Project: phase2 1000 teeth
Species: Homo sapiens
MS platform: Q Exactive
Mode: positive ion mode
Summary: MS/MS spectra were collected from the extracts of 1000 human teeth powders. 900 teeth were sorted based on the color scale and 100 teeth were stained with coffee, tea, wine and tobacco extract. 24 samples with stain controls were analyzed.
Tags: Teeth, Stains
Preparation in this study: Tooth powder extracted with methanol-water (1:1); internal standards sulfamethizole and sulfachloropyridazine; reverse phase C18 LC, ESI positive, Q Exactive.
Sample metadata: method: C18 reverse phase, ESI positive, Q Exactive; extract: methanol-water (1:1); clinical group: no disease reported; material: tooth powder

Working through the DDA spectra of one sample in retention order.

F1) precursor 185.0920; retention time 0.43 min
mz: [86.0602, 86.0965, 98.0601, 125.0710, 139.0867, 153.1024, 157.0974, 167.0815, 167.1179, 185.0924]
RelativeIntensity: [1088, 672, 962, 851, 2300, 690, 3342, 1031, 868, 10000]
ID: Ion formula C8H13N2O3+; adduct and structure open.
Fragment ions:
- 86.0602 C4H8NO+ (C4H5NO2 lost)
- 86.0965 C5H12N+ (C3HNO3 lost)
- 98.0601 C5H8NO+ (C3H5NO2 lost)
- 125.0710 C6H9N2O+ (C2H4O2 lost)
- 139.0867 C7H11N2O+ (CH2O2 lost)
- 157.0974 C7H13N2O2+ (CO lost)
- 167.0815 C8H11N2O2+ (H2O lost)
- 185.0924 C8H13N2O3+ precursor

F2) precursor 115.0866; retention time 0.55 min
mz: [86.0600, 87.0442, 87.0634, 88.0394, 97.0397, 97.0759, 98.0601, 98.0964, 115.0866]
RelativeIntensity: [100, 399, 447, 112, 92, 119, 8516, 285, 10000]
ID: Ion formula C5H11N2O+; adduct and structure open.
Fragment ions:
- 98.0601 C5H8NO+ (NH3 lost)
- 115.0866 C5H11N2O+ precursor

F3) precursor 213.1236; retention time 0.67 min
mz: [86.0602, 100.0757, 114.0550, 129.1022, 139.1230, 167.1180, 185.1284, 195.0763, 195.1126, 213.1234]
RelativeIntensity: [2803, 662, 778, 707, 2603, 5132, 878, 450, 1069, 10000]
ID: Ion C10H17N2O3+, likely [M+H]+ of C10H16N2O3; structure open.
Ranked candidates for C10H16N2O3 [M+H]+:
- staphyloamide B, CC(C)C1NC(=O)C2(O)CCCN2C1=O: 21%
- CC(C)C1NC(=O)C2C(O)CCN2C1=O: 4%
- CC(C)C1N=C(O)C2CCC(O)N2C1=O (in silico): 4%
- not listed: 71%
Fragment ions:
- 86.0602 C4H8NO+
- 100.0757 C5H10NO+
- 114.0550 C5H8NO2+ (C5H9NO lost)
- 129.1022 C6H13N2O+ (C4H4O2 lost)
- 139.1230 C8H15N2+ (C2H2O3 lost)
- 167.1180 C9H15N2O+ (CH2O2 lost)
- 185.1284 C9H17N2O2+ (CO lost)
- 195.1126 C10H15N2O2+ (H2O lost)
- 213.1234 C10H17N2O3+ precursor

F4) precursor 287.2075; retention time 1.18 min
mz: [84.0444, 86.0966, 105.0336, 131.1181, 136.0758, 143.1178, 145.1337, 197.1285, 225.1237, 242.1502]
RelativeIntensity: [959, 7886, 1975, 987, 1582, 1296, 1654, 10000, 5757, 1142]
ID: Formula only (level 4): C13H26N4O3, [M+H]+.
Fragment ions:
- 84.0444 C4H6NO+
- 86.0966 C5H12N+
- 105.0336 C7H5O+
- 131.1181 C6H15N2O+
- 136.0758 C8H10NO+
- 143.1178 C7H15N2O+
- 145.1337 C7H17N2O+
- 197.1285 C10H17N2O2+ (C3H10N2O lost)
- 242.1502 C11H20N3O3+ (C2H7N lost)

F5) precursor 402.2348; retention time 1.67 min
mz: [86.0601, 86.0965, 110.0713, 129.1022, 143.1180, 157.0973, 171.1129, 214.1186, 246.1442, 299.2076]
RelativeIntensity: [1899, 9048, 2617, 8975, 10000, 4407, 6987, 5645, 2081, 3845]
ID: Ion C17H32N5O6+, likely [M+H]+ of C17H31N5O6; structure open.
Fragment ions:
- 86.0601 C4H8NO+
- 86.0965 C5H12N+
- 110.0713 C5H8N3+
- 129.1022 C6H13N2O+
- 143.1180 C7H15N2O+
- 157.0973 C7H13N2O2+
- 171.1129 C8H15N2O2+
- 214.1186 C9H16N3O3+
- 246.1442 C10H20N3O4+
- 299.2076 C14H27N4O3+

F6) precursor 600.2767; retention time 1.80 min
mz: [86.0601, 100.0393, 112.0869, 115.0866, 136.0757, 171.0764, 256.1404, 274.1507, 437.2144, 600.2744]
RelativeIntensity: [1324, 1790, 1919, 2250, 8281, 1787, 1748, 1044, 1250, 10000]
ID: Ion C28H38N7O8+, likely [M+H]+ of C28H37N7O8; structure open.
Ranked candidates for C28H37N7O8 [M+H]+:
- CC(=O)NCC(=O)NC(CCCNC(=N)N)C(=O)NC(Cc1ccc(O)cc1)C(=O)NC(Cc1ccc(O)cc1)C(=O)O (in silico): 17%
- not listed: 83%
Fragment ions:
- 86.0601 C4H8NO+
- 100.0393 C4H6NO2+
- 112.0869 C5H10N3+
- 115.0866 C5H11N2O+
- 136.0757 C8H10NO+
- 171.0764 C7H11N2O3+
- 274.1507 C10H20N5O4+
- 437.2144 C19H29N6O6+
- 600.2744 C28H38N7O8+ precursor

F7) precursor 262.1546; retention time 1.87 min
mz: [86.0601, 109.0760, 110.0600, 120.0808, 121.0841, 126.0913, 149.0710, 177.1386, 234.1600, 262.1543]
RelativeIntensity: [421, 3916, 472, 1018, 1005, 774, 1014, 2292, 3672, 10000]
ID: Ion C14H20N3O2+, likely [M+H]+ of C14H19N3O2; structure open.
Ranked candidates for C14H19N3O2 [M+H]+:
- CC(C)CC1C(=O)NCC(=O)N1Cc1ccccn1: 6%
- 6,6-diethyl-1-(pyridin-2-ylmethyl)piperazine-2,5-dione, CCC1(CC)C(=O)NCC(=O)N1Cc1ccccn1: 4%
- 6-butan-2-yl-1-(pyridin-2-ylmethyl)piperazine-2,5-dione, CCC(C)C1C(=O)NCC(=O)N1Cc1ccccn1: 3%
- not listed: 87%
Fragment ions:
- 86.0601 C4H8NO+
- 109.0760 C6H9N2+
- 110.0600 C6H8NO+
- 120.0808 C8H10N+
- 126.0913 C7H12NO+
- 149.0710 C8H9N2O+
- 177.1386 C11H17N2+ (C3H3NO2 lost)
- 234.1600 C13H20N3O+ (CO lost)
- 262.1543 C14H20N3O2+ precursor

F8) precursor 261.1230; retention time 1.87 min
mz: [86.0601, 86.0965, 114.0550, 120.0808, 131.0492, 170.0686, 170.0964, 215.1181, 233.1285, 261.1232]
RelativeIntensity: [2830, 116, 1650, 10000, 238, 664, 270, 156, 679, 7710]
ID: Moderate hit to cyclo(Phe-4-Hyp), O=C1NC(Cc2ccccc2)C(=O)N2CC(O)CC12; C14H16N2O3 as [M+H]+. The formula is firmer than the structure. Ambiguous: cyclo(-L-Phe-D-6-Hyp) (O=C1C(Cc2ccccc2)NC(=O)C2(O)CCCN12) fits too.
Fragment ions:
- 114.0550 C5H8NO2+
- 120.0808 C8H10N+
- 131.0492 C9H7O+
- 215.1181 C13H15N2O+ (CH2O2 lost)
- 233.1285 C13H17N2O2+ (CO lost)
- 261.1232 C14H17N2O3+ precursor

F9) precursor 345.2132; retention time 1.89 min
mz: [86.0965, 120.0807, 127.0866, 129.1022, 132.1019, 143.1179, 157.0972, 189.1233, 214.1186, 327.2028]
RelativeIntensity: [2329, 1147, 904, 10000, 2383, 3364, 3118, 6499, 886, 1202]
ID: Ion C15H29N4O5+, likely [M+H]+ of C15H28N4O5; structure open.
Fragment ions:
- 86.0965 C5H12N+
- 120.0807 C8H10N+
- 127.0866 C6H11N2O+
- 129.1022 C6H13N2O+
- 132.1019 C6H14NO2+
- 143.1179 C7H15N2O+
- 157.0972 C7H13N2O2+
- 189.1233 C8H17N2O3+
- 214.1186 C9H16N3O3+
- 327.2028 C15H27N4O4+ (H2O lost)

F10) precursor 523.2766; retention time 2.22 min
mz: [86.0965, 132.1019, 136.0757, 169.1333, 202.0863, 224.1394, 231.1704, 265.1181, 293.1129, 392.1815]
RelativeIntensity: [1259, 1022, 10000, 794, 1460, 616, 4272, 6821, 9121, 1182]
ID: Ion C25H39N4O8+, likely [M+H]+ of C25H38N4O8; structure open.
Fragment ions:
- 86.0965 C5H12N+
- 132.1019 C6H14NO2+
- 136.0757 C8H10NO+
- 169.1333 C9H17N2O+
- 202.0863 C12H12NO2+
- 224.1394 C11H18N3O2+
- 231.1704 C11H23N2O3+
- 265.1181 C13H17N2O4+
- 293.1129 C14H17N2O5+
- 392.1815 C19H26N3O6+

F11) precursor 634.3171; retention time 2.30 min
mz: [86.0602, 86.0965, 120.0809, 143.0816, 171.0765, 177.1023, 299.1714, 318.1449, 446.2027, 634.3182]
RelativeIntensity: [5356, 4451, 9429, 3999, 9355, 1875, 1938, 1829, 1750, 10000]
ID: Ion C29H44N7O9+, likely [M+H]+ of C29H43N7O9; structure open. Class: Polypeptides.
Fragment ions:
- 86.0602 C4H8NO+
- 86.0965 C5H12N+
- 120.0809 C8H10N+
- 143.0816 C6H11N2O2+
- 171.0765 C7H11N2O3+
- 177.1023 C10H13N2O+
- 446.2027 C21H28N5O6+
- 634.3182 C29H44N7O9+ precursor

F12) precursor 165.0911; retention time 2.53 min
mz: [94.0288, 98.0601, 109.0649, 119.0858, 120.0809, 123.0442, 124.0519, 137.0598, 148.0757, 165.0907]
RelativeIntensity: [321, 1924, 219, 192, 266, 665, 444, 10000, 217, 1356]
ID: Ion formula C10H13O2+; adduct and structure open. Possibly formed in the source.
Fragment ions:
- 123.0442 C7H7O2+ (C3H6 lost)
- 137.0598 C8H9O2+ (C2H4 lost)
- 165.0907 C10H13O2+ precursor

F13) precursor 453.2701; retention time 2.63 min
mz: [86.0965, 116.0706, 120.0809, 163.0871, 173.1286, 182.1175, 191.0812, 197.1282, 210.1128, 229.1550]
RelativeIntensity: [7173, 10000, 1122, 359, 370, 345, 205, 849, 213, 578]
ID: Ion formula C22H37N4O6+; adduct and structure open.
Fragment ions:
- 86.0965 C5H12N+
- 116.0706 C5H10NO2+
- 120.0809 C8H10N+
- 197.1282 C10H17N2O2+
- 229.1550 C11H21N2O3+

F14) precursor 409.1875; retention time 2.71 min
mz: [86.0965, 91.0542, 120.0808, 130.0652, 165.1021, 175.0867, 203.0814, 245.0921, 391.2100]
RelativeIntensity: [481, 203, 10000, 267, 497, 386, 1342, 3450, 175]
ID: Ion C22H25N4O4+, likely [M+H]+ of C22H24N4O4; structure open.
Ranked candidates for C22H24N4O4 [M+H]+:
- NC(=O)C(Cc1ccccc1)NC(=O)CC1NC(=O)C(Cc2ccccc2)NC1=O: 50%
- not listed: 50%
Fragment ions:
- 86.0965 C5H12N+
- 120.0808 C8H10N+
- 165.1021 C9H13N2O+
- 203.0814 C11H11N2O2+
- 245.0921 C13H13N2O3+

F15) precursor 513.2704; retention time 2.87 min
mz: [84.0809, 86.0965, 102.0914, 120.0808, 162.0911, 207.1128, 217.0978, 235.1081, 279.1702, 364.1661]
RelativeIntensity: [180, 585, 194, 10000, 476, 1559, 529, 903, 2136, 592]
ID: Ion C27H37N4O6+, likely [M+H]+ of C27H36N4O6; structure open.
Ranked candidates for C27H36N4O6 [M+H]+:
- CC(C)CC(NC(=O)C(Cc1ccccc1)NC(=O)C(CO)NC(=O)C(N)Cc1ccccc1)C(=O)O (in silico): 7%
- CCC(C)C(NC(=O)C(Cc1ccccc1)NC(=O)C(CO)NC(=O)C(N)Cc1ccccc1)C(=O)O (in silico): 3%
- not listed: 90%
Fragment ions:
- 86.0965 C5H12N+
- 120.0808 C8H10N+
- 162.0911 C10H12NO+
- 207.1128 C11H15N2O2+
- 217.0978 C12H13N2O2+
- 235.1081 C12H15N2O3+
- 279.1702 C15H23N2O3+
- 364.1661 C21H22N3O3+

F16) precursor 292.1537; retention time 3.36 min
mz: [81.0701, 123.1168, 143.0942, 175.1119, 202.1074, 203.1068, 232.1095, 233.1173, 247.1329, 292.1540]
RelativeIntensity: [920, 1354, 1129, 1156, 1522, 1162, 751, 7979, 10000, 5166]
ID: Ion formula probably C16H22NO4+.
Fragment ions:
- 81.0701 C6H9+
- 123.1168 C9H15+
- 175.1119 C12H15O+
- 202.1074 C9H16NO4+ (C7H6 lost)
- 203.1068 C13H15O2+ (C3H7NO2 lost)
- 233.1173 C14H17O3+ (C2H5NO lost)
- 247.1329 C15H19O3+ (CH3NO lost)
- 292.1540 C16H22NO4+ precursor

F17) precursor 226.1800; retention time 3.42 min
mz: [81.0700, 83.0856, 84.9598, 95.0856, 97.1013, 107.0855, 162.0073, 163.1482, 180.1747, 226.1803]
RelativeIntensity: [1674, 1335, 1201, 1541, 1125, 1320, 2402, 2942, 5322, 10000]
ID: Ion formula C13H24NO2+; adduct and structure open.
Ranked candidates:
- 13-amino-13-oxotridecanoic acid, NC(=O)CCCCCCCCCCCC(=O)O as [M+H-H2O]+ (in silico): 7%
- 12-cyanododecanoic acid, N#CCCCCCCCCCCCC(=O)O as [M+H]+: 4%
- not listed: 89%
Fragment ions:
- 81.0700 C6H9+
- 83.0856 C6H11+
- 95.0856 C7H11+
- 97.1013 C7H13+
- 107.0855 C8H11+
- 163.1482 C12H19+ (CH5NO2 lost)
- 180.1747 C12H22N+ (CH2O2 lost)
- 226.1803 C13H24NO2+ precursor

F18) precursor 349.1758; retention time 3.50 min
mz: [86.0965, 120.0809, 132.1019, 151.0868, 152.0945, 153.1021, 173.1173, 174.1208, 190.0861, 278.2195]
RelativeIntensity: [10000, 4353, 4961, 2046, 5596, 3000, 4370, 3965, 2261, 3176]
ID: Ion C18H25N2O5+, likely [M+H]+ of C18H24N2O5; structure open.
Fragment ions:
- 86.0965 C5H12N+
- 120.0809 C8H10N+
- 132.1019 C6H14NO2+
- 151.0868 C8H11N2O+
- 152.0945 C8H12N2O+•
- 153.1021 C8H13N2O+
- 173.1173 C9H17O3+
- 190.0861 C11H12NO2+

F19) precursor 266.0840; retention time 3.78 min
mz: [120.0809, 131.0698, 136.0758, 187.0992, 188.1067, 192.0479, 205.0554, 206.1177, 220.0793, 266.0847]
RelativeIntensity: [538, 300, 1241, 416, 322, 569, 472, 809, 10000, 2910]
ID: Ion formula C13H16NO3S+; adduct and structure open.
Fragment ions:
- 120.0809 C8H10N+
- 136.0758 C8H10NO+
- 192.0479 C10H10NOS+ (C3H6O2 lost)
- 206.1177 C12H16NO2+ (COS lost)
- 220.0793 C12H14NOS+ (CH2O2 lost)
- 266.0847 C13H16NO3S+ precursor

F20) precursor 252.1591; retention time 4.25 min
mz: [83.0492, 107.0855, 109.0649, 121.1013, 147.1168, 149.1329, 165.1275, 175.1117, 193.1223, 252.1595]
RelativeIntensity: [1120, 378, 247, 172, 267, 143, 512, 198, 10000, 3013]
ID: Ion formula C14H22NO3+; adduct and structure open.
Fragment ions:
- 83.0492 C5H7O+
- 165.1275 C11H17O+ (C3H5NO2 lost)
- 193.1223 C12H17O2+ (C2H5NO lost)
- 252.1595 C14H22NO3+ precursor
